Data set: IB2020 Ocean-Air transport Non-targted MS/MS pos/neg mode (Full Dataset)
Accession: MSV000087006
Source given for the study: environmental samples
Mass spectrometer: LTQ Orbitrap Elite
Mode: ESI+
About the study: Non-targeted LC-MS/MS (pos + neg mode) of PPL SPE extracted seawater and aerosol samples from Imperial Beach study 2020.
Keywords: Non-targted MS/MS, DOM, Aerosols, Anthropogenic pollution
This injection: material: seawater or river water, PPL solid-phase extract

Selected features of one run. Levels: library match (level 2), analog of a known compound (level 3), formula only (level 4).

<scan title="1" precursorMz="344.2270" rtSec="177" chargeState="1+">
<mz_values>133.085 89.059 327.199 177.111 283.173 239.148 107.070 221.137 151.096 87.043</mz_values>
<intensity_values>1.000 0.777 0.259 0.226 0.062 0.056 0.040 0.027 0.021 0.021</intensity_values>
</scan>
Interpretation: Best structure, with high confidence: heptaethylene glycol, OCCOCCOCCOCCOCCOCCOCCO (C14H30O8, [M+NH4]+).
Chance of each structure for C14H30O8 [M+NH4]+: heptaethylene glycol, OCCOCCOCCOCCOCCOCCOCCO 96%; none of these 4%
Annotated peaks: 89.059 C4H9O2+ from *CCOCCO; 133.085 C6H13O3+ from *CCOCCOCCO; 177.111 C8H17O4+ from *CCOCCOCCOCCO; 239.148 C10H23O6+ from *OCCOCCOCCOCCOCCO; 283.173 C12H27O7+ from *OCCOCCOCCOCCOCCOCCO; 327.199 C14H31O8+ loss of NH3

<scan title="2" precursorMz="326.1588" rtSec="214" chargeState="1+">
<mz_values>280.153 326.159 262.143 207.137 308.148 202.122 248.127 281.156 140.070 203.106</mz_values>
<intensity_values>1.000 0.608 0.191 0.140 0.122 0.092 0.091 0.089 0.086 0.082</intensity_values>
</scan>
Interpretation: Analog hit: 3-Pyrrolidineacetic acid, 2-carboxy-4-[(1Z,3E,5R)-5-carboxy-1-methyl-1,3-hexadien-1-yl]-, (2S,3S,4S)- | CC(=CC=CC(C)C(=O)O)C1CNC(C(=O)O)C1CC(=O)O | [M+H]+ | delta +14.0157 | +CH2. (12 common, 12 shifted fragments) Formula C16H23NO6, [M+H]+. Treat the relationship as a lead only.
Annotated peaks: 140.070 C7H10NO2+ loss of C9H14O4; 202.122 C13H16NO+ loss of C3H8O5; 203.106 C13H15O2+ loss of C3H9NO4; 207.137 C13H19O2+ loss of C3H5NO4; 248.127 C14H18NO3+ loss of C2H6O3; 262.143 C15H20NO3+ loss of CH2O2 + H2O; 280.153 C15H22NO4+ loss of CH2O2; 326.159 C16H24NO6+ precursor

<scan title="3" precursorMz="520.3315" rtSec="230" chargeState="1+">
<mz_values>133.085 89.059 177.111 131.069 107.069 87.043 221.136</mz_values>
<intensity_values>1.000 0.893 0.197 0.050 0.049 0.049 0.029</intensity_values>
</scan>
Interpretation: undecaethylene glycol, C22H46O12, [M+NH4]+, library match (level 2). SMILES OCCOCCOCCOCCOCCOCCOCCOCCOCCOCCOCCO.
Annotated peaks: 87.043 C4H7O2+; 89.059 C4H9O2+ from *CCOCCO; 131.069 C6H11O3+; 133.085 C6H13O3+ from *CCOCCOCCO; 177.111 C8H17O4+ from *CCOCCOCCOCCO; 221.136 C10H21O5+ from *CCOCCOCCOCCOCCO

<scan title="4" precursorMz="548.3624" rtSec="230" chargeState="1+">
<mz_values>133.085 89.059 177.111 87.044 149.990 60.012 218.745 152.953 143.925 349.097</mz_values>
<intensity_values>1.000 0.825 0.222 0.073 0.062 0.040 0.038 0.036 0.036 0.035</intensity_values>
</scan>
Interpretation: C24H54NO12+; most likely C24H50O12 as [M+NH4]+. No structure assigned. Likely class: Organooxygen compounds.
Chance of each structure for C24H50O12 [M+NH4]+: CCOCCOCCOCCOCCOCCOCCOCCOCCOCCOCCOCCO (in silico) 13%; none of these 87%
Annotated peaks: 87.044 C4H7O2+; 89.059 C4H9O2+; 133.085 C6H13O3+; 177.111 C8H17O4+

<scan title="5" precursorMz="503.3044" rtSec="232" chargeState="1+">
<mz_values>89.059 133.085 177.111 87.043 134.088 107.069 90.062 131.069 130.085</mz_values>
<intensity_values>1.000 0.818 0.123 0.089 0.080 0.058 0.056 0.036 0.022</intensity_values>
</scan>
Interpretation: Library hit: undecaethylene glycol; C22H46O12; [M+H]+; OCCOCCOCCOCCOCCOCCOCCOCCOCCOCCOCCO. Isomers are not excluded. Compound class: Organic oxygen compounds / Organooxygen compounds.
Annotated peaks: 87.043 C4H7O2+; 89.059 C4H9O2+ from *CCOCCO; 107.069 C4H11O3+ from *OCCOCCO; 131.069 C6H11O3+; 133.085 C6H13O3+ from *CCOCCOCCO; 177.111 C8H17O4+ from *CCOCCOCCOCCO

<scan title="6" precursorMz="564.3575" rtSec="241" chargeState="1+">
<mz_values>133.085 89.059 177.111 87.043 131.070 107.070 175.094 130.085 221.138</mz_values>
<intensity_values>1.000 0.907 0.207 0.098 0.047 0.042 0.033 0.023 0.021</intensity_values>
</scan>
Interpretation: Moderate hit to dodecaethylene glycol, OCCOCCOCCOCCOCCOCCOCCOCCOCCOCCOCCOCCO; C24H50O13 as [M+NH4]+. The formula is firmer than the structure.
Annotated peaks: 87.043 C4H7O2+; 89.059 C4H9O2+; 131.070 C6H11O3+; 133.085 C6H13O3+; 177.111 C8H17O4+; 221.138 C10H21O5+

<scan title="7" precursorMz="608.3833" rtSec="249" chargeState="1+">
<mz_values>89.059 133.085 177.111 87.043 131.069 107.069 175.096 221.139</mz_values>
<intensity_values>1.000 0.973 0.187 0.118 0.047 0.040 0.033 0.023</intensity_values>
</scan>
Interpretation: Best structure, with high confidence: HO-PEG13-OH, OCCOCCOCCOCCOCCOCCOCCOCCOCCOCCOCCOCCOCCO (C26H54O14, [M+NH4]+).
Chance of each structure for C26H54O14 [M+NH4]+: HO-PEG13-OH, OCCOCCOCCOCCOCCOCCOCCOCCOCCOCCOCCOCCOCCO 97%; none of these 3%
Annotated peaks: 87.043 C4H7O2+; 89.059 C4H9O2+ from *CCOCCO; 107.069 C4H11O3+ from *OCCOCCO; 131.069 C6H11O3+; 133.085 C6H13O3+ from *CCOCCOCCO; 177.111 C8H17O4+ from *CCOCCOCCOCCO

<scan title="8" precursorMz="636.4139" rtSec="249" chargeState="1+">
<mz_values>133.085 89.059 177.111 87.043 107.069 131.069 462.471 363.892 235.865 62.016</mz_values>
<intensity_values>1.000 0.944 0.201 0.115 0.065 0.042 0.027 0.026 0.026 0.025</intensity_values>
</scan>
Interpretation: C28H62NO14+; most likely C28H58O14 as [M+NH4]+. No structure assigned. Likely class: Organooxygen compounds.
Chance of each structure for C28H58O14 [M+NH4]+: CCOCCOCCOCCOCCOCCOCCOCCOCCOCCOCCOCCOCCOCCO 19%; OCCOCCOCCOCCOCCOCCOCCCCOCCOCCOCCOCCOCCOCCO (in silico) 13%; none of these 68%
Annotated peaks: 87.043 C4H7O2+; 89.059 C4H9O2+; 107.069 C4H11O3+; 131.069 C6H11O3+; 133.085 C6H13O3+; 177.111 C8H17O4+

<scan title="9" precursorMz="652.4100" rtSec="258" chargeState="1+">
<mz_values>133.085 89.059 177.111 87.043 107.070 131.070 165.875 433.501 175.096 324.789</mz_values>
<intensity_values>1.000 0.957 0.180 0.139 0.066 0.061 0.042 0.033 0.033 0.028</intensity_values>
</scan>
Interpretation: Tentative: HO-PEG14-OH (C28H58O15, [M+NH4]+), OCCOCCOCCOCCOCCOCCOCCOCCOCCOCCOCCOCCOCCOCCO, or a close isomer.
Annotated peaks: 87.043 C4H7O2+; 89.059 C4H9O2+; 131.070 C6H11O3+; 133.085 C6H13O3+; 177.111 C8H17O4+

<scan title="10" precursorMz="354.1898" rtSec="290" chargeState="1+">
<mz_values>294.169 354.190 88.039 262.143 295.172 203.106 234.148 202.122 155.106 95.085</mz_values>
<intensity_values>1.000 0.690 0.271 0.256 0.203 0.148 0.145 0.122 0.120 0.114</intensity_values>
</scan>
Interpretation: C18H28NO6+; most likely C18H27NO6 as [M+H]+. No structure assigned.
Chance of each structure for C18H27NO6 [M+H]+: COC(=O)CC1C(C(C)=CC=CC(C)C(=O)OC)CNC1C(=O)OC (in silico) 14%; none of these 86%
Annotated peaks: 88.039 C3H6NO2+; 95.085 C7H11+; 155.106 C9H15O2+ loss of C9H13NO4; 202.122 C13H16NO+ loss of C5H12O5; 203.106 C13H15O2+ loss of C5H13NO4; 234.148 C14H20NO2+ loss of C4H8O4; 262.143 C15H20NO3+ loss of C3H8O3; 294.169 C16H24NO4+ loss of C2H4O2; 354.190 C18H28NO6+ precursor

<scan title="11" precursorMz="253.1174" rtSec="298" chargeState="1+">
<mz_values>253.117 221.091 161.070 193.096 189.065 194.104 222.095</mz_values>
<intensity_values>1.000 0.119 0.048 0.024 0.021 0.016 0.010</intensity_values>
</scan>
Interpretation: C12H17N2O4+; most likely C12H16N2O4 as [M+H]+. No structure assigned. Likely class: Benzene and substituted derivatives.
Chance of each structure for C12H16N2O4 [M+H]+: COC(=O)Nc1cc(C)c(NC(=O)OC)cc1C (in silico) 11%; methyl 3-[5-(3-methoxy-3-oxopropyl)pyrazin-2-yl]propanoate, COC(=O)CCc1cnc(CCC(=O)OC)cn1 7%; COC(=O)CCc1cnc(CCC(=O)OC)nc1 3%; none of these 79%
Annotated peaks: 161.070 C9H9N2O+ loss of C3H8O3; 189.065 C10H9N2O2+ loss of C2H8O2; 193.096 C10H13N2O2+ loss of C2H4O2; 194.104 C10H14N2O2+•; 221.091 C11H13N2O3+ loss of CH4O; 253.117 C12H17N2O4+ precursor

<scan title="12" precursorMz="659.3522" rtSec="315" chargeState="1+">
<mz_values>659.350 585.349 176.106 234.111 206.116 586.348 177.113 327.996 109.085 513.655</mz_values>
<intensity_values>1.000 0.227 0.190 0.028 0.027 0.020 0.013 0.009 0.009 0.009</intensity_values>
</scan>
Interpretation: Unknown.

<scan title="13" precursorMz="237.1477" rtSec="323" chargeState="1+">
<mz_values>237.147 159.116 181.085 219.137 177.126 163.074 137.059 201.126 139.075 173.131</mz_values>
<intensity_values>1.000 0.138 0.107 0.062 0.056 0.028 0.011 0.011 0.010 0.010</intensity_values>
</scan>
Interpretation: Ion formula C14H21O3+; adduct and structure open.
Annotated peaks: 137.059 C8H9O2+ loss of C6H12O; 139.075 C8H11O2+ loss of C6H10O; 159.116 C12H15+ loss of C2H6O3; 163.074 C10H11O2+ loss of C4H10O; 173.131 C13H17+ loss of CH2O2 + H2O; 177.126 C12H17O+ loss of C2H4O2; 181.085 C10H13O3+ loss of C4H8; 201.126 C14H17O+ loss of 2 H2O; 219.137 C14H19O2+ loss of H2O; 237.147 C14H21O3+ precursor

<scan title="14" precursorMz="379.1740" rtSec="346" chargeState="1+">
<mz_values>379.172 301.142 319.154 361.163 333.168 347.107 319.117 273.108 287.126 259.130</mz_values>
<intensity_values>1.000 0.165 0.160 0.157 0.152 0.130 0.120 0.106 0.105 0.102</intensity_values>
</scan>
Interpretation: C20H27O7+; most likely C20H26O7 as [M+H]+. No structure assigned.
Annotated peaks: 259.130 C16H19O3+ loss of C4H8O4; 287.126 C17H19O4+ loss of C3H8O3; 301.142 C18H21O4+ loss of C2H6O3; 333.168 C19H25O5+ loss of CH2O2; 361.163 C20H25O6+ loss of H2O; 379.172 C20H27O7+ precursor

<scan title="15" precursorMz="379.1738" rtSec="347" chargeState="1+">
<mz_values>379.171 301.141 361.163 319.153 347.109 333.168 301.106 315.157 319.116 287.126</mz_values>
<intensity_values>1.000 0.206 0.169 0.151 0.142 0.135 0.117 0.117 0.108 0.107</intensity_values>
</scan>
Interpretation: C20H27O7+; most likely C20H26O7 as [M+H]+. No structure assigned.
Annotated peaks: 287.126 C17H19O4+ loss of C3H8O3; 301.106 C17H17O5+ loss of C3H10O2; 301.141 C18H21O4+ loss of C2H6O3; 315.157 C19H23O4+ loss of CH2O2 + H2O; 319.116 C17H19O6+ loss of C3H8O; 319.153 C18H23O5+ loss of C2H4O2; 333.168 C19H25O5+ loss of CH2O2; 361.163 C20H25O6+ loss of H2O; 379.171 C20H27O7+ precursor

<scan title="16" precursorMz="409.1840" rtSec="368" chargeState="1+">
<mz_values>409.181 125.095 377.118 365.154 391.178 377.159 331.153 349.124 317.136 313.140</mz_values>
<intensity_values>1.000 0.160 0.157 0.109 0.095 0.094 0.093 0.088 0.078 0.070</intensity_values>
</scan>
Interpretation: Ion formula C21H29O8+; adduct and structure open.
Annotated peaks: 125.095 C8H13O+; 313.140 C19H21O4+ loss of C2H8O4; 317.136 C18H21O5+ loss of C3H8O3; 331.153 C19H23O5+ loss of C2H6O3; 409.181 C21H29O8+ precursor

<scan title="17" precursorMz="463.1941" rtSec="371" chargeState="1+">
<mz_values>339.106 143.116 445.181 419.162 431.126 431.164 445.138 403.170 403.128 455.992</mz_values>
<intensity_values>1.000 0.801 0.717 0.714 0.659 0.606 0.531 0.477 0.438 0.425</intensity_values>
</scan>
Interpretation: No confident match or formula.

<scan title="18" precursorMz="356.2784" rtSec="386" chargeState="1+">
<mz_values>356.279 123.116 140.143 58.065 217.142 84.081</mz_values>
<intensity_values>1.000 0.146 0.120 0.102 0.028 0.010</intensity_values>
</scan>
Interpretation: Ion formula C20H38NO4+; adduct and structure open. Likely class: Fatty Acyls.
Annotated peaks: 58.065 C3H8N+; 84.081 C5H10N+; 123.116 C9H15+; 140.143 C9H18N+; 217.142 C11H21O4+ loss of C9H17N; 356.279 C20H38NO4+ precursor

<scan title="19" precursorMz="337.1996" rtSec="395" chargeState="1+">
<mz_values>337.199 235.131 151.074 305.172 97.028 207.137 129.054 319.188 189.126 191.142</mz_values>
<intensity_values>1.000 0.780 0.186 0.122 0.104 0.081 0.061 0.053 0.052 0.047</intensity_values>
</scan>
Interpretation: Ion formula C19H29O5+; adduct and structure open.
Annotated peaks: 97.028 C5H5O2+; 129.054 C6H9O3+; 151.074 C9H11O2+ loss of C10H18O3; 189.126 C13H17O+ loss of C6H12O4; 191.142 C13H19O+ loss of C6H10O4; 207.137 C13H19O2+ loss of C6H10O3; 235.131 C14H19O3+ loss of C5H10O2; 305.172 C18H25O4+ loss of CH4O; 319.188 C19H27O4+ loss of H2O; 337.199 C19H29O5+ precursor

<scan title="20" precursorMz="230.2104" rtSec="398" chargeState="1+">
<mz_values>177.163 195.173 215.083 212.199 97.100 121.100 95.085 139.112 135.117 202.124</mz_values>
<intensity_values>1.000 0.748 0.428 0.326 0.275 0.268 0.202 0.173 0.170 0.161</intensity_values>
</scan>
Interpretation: Ion formula C13H28NO2+; adduct and structure open.
Annotated peaks: 95.085 C7H11+ loss of C6H17NO2; 97.100 C7H13+ loss of C6H15NO2; 121.100 C9H13+ loss of C4H15NO2; 135.117 C10H15+ loss of C3H13NO2; 177.163 C13H21+ loss of 2 H2O + NH3; 195.173 C13H23O+ loss of H2O + NH3; 212.199 C13H26NO+ loss of H2O

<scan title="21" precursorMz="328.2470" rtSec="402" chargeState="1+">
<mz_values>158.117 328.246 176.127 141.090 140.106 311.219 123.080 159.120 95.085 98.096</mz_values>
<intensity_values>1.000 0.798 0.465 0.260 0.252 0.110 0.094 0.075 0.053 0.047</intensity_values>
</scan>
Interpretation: [M+H]+ of C18H33NO4; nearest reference CC(C)CC1NC(=O)CCCCCCCC(C)OC(=O)CC1O, or a close isomer.
Annotated peaks: 123.080 C8H11O+; 140.106 C8H14NO+ loss of C10H20O3; 158.117 C8H16NO2+ loss of C10H18O2; 176.127 C8H18NO3+ loss of C10H16O; 328.246 C18H34NO4+ precursor

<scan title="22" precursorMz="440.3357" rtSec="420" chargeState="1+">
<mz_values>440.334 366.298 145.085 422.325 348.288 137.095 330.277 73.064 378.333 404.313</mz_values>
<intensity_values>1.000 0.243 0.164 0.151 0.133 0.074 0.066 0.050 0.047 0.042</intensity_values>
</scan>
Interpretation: Ion formula C25H46NO5+; adduct and structure open.
Annotated peaks: 73.064 C4H9O+; 137.095 C9H13O+; 145.085 C7H13O3+; 330.277 C22H36NO+ loss of C3H10O4; 348.288 C22H38NO2+ loss of C3H8O3; 366.298 C22H40NO3+ loss of C3H6O2; 378.333 C24H44NO2+ loss of CH2O3; 404.313 C25H42NO3+ loss of 2 H2O; 422.325 C25H44NO4+ loss of H2O; 440.334 C25H46NO5+ precursor

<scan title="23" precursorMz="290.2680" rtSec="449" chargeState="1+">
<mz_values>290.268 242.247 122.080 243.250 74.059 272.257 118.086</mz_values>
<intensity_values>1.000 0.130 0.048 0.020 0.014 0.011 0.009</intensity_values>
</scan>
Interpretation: C16H36NO3+; most likely C16H35NO3 as [M+H]+. No structure assigned. Likely class: Organonitrogen compounds.
Chance of each structure for C16H35NO3 [M+H]+: N,N-bis(2-hydroxyethyl)dodecan-1-amine oxide, CCCCCCCCCCCC[N+]([O-])(CCO)CCO 46%; none of these 54%
Annotated peaks: 74.059 C3H8NO+; 118.086 C5H12NO2+ loss of C11H24O; 122.080 C4H12NO3+ loss of C12H24; 242.247 C15H32NO+ loss of CH4O2; 272.257 C16H34NO2+ loss of H2O; 290.268 C16H36NO3+ precursor

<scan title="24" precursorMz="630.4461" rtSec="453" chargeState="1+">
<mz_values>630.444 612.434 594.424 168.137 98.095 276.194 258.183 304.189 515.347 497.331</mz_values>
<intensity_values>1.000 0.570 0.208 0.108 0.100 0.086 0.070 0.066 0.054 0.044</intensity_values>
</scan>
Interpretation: Ion formula C36H60N3O6+; adduct and structure open.
Annotated peaks: 98.095 C6H12N+; 168.137 C10H18NO+; 258.183 C17H24NO+; 276.194 C17H26NO2+; 304.189 C18H26NO3+; 515.347 C35H47O3+ loss of CH13N3O3; 594.424 C36H56N3O4+ loss of 2 H2O; 612.434 C36H58N3O5+ loss of H2O; 630.444 C36H60N3O6+ precursor

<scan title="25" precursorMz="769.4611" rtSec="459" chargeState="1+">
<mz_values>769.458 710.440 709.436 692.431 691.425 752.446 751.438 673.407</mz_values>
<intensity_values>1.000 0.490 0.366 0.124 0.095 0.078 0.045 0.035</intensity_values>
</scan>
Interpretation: Unknown.

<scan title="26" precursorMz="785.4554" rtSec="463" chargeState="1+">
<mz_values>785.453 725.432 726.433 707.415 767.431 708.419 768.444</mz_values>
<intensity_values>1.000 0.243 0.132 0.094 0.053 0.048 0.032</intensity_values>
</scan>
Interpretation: Not annotated.

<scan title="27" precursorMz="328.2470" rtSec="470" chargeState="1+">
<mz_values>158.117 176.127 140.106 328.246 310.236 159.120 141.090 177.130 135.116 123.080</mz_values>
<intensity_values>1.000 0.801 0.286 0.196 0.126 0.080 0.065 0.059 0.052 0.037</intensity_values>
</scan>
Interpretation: Level 2: C18H33NO4 | [M+H]+ | CC(C)CC1NC(=O)CCCCCCCC(C)OC(=O)CC1O.
Annotated peaks: 123.080 C8H11O+; 135.116 C10H15+ loss of C8H19NO4; 140.106 C8H14NO+ loss of C10H20O3; 158.117 C8H16NO2+ loss of C10H18O2; 176.127 C8H18NO3+ loss of C10H16O; 310.236 C18H32NO3+ loss of H2O; 328.246 C18H34NO4+ precursor

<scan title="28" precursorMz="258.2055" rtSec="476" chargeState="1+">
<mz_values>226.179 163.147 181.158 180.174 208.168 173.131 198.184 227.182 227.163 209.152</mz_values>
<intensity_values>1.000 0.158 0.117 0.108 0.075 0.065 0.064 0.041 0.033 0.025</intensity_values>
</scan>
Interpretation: C14H28NO3+; most likely C14H27NO3 as [M+H]+. No structure assigned. Likely class: Fatty Acyls.
Chance of each structure for C14H27NO3 [M+H]+: COC(=O)CCCCCCCCCCCC(N)=O (in silico) 9%; 14-amino-14-oxotetradecanoic acid, NC(=O)CCCCCCCCCCCCC(=O)O (in silico) 3%; none of these 88%
Annotated peaks: 163.147 C12H19+ loss of C2H9NO3; 173.131 C13H17+ loss of CH11NO3; 180.174 C12H22N+ loss of C2H6O3; 181.158 C12H21O+ loss of C2H7NO2; 198.184 C12H24NO+ loss of C2H4O2; 208.168 C13H22NO+ loss of CH6O2; 226.179 C13H24NO2+ loss of CH4O

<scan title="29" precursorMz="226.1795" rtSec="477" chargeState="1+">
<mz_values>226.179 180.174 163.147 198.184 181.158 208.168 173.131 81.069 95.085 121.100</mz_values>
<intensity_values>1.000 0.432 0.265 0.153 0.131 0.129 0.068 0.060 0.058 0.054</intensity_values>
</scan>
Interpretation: Ion formula C13H24NO2+; adduct and structure open.
Annotated peaks: 81.069 C6H9+ loss of C7H15NO2; 95.085 C7H11+ loss of C6H13NO2; 121.100 C9H13+ loss of C4H11NO2; 163.147 C12H19+ loss of CH5NO2; 173.131 C13H17+ loss of 2 H2O + NH3; 180.174 C12H22N+ loss of CH2O2; 181.158 C12H21O+ loss of CH3NO; 198.184 C12H24NO+ loss of CO; 208.168 C13H22NO+ loss of H2O; 226.179 C13H24NO2+ precursor

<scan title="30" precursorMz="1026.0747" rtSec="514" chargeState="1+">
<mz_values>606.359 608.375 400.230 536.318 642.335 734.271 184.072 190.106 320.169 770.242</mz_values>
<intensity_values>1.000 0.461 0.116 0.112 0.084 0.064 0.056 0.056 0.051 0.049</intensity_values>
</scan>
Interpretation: Unassigned.

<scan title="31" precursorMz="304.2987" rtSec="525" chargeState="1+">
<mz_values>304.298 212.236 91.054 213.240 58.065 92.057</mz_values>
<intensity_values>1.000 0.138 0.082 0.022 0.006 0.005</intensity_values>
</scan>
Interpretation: [M]+ of C21H38N: Benzododecinium, CCCCCCCCCCCC[N+](C)(C)Cc1ccccc1, or an isomer much like it.
Chance of each structure for C21H38N [M]+: Benzododecinium, CCCCCCCCCCCC[N+](C)(C)Cc1ccccc1 93%; none of these 7%
Annotated peaks: 58.065 C3H8N+; 91.054 C7H7+; 212.236 C14H30N+ loss of C7H8; 304.298 C21H38N+ precursor

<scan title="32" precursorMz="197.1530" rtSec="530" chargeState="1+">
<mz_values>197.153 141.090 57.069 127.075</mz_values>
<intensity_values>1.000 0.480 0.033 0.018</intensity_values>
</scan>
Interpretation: C12H21O2+; most likely C12H20O2 as [M+H]+. No structure assigned.
Chance of each structure for C12H20O2 [M+H]+: 2-tert-butyl-5,5-dimethylcyclohexane-1,3-dione, CC1(C)CC(=O)C(C(C)(C)C)C(=O)C1 12%; none of these 88%
Annotated peaks: 57.069 C4H9+ loss of C8H12O2; 141.090 C8H13O2+ loss of C4H8; 197.153 C12H21O2+ precursor

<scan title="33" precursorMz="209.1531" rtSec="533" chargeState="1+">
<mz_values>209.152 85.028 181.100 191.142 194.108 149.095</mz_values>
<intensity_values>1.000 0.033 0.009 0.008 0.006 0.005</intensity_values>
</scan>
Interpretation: Ion formula C13H21O2+; adduct and structure open.
Annotated peaks: 85.028 C4H5O2+ loss of C9H16; 149.095 C10H13O+ loss of C3H8O; 191.142 C13H19O+ loss of H2O; 209.152 C13H21O2+ precursor

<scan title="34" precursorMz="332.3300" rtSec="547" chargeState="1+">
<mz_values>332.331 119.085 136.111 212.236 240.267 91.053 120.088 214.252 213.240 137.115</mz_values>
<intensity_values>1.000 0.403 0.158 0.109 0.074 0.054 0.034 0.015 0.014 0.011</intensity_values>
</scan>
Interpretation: Unassigned.

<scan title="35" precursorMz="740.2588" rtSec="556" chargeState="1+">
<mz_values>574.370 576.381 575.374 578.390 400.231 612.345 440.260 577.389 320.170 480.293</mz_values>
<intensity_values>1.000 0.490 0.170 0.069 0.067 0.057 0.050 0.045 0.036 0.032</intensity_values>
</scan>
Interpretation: Unassigned.

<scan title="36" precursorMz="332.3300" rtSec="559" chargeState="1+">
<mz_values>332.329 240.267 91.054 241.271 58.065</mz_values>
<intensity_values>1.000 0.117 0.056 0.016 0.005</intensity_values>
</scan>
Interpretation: [M]+ of C23H42N: Benzyl-dimethyl-tetradecylammonium, CCCCCCCCCCCCCC[N+](C)(C)Cc1ccccc1, or an isomer much like it. Likely class: Benzene and substituted derivatives.
Chance of each structure for C23H42N [M]+: Benzyl-dimethyl-tetradecylammonium, CCCCCCCCCCCCCC[N+](C)(C)Cc1ccccc1 97%; none of these 3%
Annotated peaks: 58.065 C3H8N+; 91.054 C7H7+; 240.267 C16H34N+ loss of C7H8; 332.329 C23H42N+ precursor

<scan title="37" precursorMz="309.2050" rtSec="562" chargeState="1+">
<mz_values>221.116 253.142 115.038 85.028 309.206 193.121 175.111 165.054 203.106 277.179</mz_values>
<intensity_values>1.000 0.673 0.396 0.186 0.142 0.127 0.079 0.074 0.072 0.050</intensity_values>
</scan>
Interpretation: Ion formula C18H29O4+; adduct and structure open.
Annotated peaks: 85.028 C4H5O2+; 115.038 C5H7O3+ loss of C13H22O; 165.054 C9H9O3+ loss of C9H20O; 175.111 C12H15O+ loss of C6H14O3; 193.121 C12H17O2+ loss of C6H12O2; 221.116 C13H17O3+ loss of C5H12O; 253.142 C14H21O4+ loss of C4H8; 277.179 C17H25O3+ loss of CH4O; 309.206 C18H29O4+ precursor

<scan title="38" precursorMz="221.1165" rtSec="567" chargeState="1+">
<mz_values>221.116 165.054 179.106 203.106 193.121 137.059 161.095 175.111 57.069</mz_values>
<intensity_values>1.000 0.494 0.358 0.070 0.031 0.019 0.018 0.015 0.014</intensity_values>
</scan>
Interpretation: Ion formula C13H17O3+; adduct and structure open.
Annotated peaks: 165.054 C9H9O3+ loss of C4H8; 179.106 C11H15O2+ loss of C2H2O; 193.121 C12H17O2+ loss of CO; 203.106 C13H15O2+ loss of H2O; 221.116 C13H17O3+ precursor
